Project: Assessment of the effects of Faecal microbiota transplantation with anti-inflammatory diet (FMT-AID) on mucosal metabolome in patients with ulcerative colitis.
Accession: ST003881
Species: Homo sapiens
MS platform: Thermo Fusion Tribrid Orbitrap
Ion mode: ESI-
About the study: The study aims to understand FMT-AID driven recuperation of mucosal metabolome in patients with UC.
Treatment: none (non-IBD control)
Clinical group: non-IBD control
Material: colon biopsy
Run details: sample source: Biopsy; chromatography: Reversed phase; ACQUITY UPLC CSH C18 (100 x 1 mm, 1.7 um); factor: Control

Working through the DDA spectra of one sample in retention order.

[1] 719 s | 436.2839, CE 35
78.9586 35 O3P-
122.0006 2 C2H5NO3P-
140.0112 20 C2H7NO4P-
152.9952 3 C3H6O5P-
196.0373 31 C5H11NO5P-
237.2217 2 C16H29O-
239.2372 25 C16H31O-
375.2294 4 C19H36O5P- (loss of C2H7NO)
436.2820 100 C21H43NO6P- (precursor)
Identity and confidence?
Ion formula C21H43NO6P-; adduct and structure open. Likely class: Glycerophospholipids. (p = 1.00)

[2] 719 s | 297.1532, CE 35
92.9275 2
183.0114 39 C8H7O3S-
184.0193 5 C8H8O3S-•
197.0270 2 C9H9O3S-
198.0350 1
297.1520 100 C16H25O3S- (precursor)
What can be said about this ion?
Ion C16H25O3S-, likely [M-H]- of C16H26O3S; structure open. Likely class: Benzene and substituted derivatives. (p = 1.00).
Possible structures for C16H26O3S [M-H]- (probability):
- 4-decan-3-ylbenzenesulfonic acid, CCCCCCCC(CC)c1ccc(S(=O)(=O)O)cc1 (0.19)
- 4-decan-2-ylbenzenesulfonic acid, CCCCCCCCC(C)c1ccc(S(=O)(=O)O)cc1 (0.07)
- 4-decylbenzenesulfonic acid, CCCCCCCCCCc1ccc(S(=O)(=O)O)cc1 (0.05)
- 4-decan-5-ylbenzenesulfonic acid, CCCCCC(CCCC)c1ccc(S(=O)(=O)O)cc1 (0.04)
- C10-LAS, CCCCCCC(CCC)c1ccc(S(=O)(=O)O)cc1 (0.04)
- not listed (0.61)

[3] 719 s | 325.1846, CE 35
100.9331 2
104.9285 2
146.9604 3
174.9556 2
183.0114 32 C8H7O3S-
184.0193 5 C8H8O3S-•
197.0271 2 C9H9O3S-
198.0349 1
279.2321 1
325.1832 100 C18H29O3S- (precursor)
What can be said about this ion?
Ion C18H29O3S-, likely [M-H]- of C18H30O3S; structure open. Likely class: Benzene and substituted derivatives. (p = 0.99).
Possible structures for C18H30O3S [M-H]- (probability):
- 4-dodecan-3-ylbenzenesulfonic acid, CCCCCCCCCC(CC)c1ccc(S(=O)(=O)O)cc1 (0.13)
- 4-dodecan-2-ylbenzenesulfonic acid, CCCCCCCCCCC(C)c1ccc(S(=O)(=O)O)cc1 (0.13)
- Dodecylbenzenesulfonic acid, CCCCCCCCCCCCc1ccc(S(=O)(=O)O)cc1 (0.05)
- not listed (0.69)

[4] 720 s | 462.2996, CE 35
78.9586 33 O3P-
122.0007 2 C2H5NO3P-
140.0112 18 C2H7NO4P-
152.9952 3 C3H6O5P-
196.0374 30 C5H11NO5P-
265.2530 12 C18H33O-
401.2451 3 C21H38O5P- (loss of C2H7NO)
462.2978 100 C23H45NO6P- (precursor)
Annotation?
Ion formula C23H45NO6P-; adduct and structure open. (p = 1.00)

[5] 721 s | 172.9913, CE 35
79.9570 8
93.0341 100 C6H5O- (loss of SO3)
128.8775 5
172.9908 29 C6H5O4S- (precursor)
What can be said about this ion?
Ion formula C6H5O4S-; adduct and structure open. Likely class: Organic sulfuric acids and derivatives. (p = 0.99)
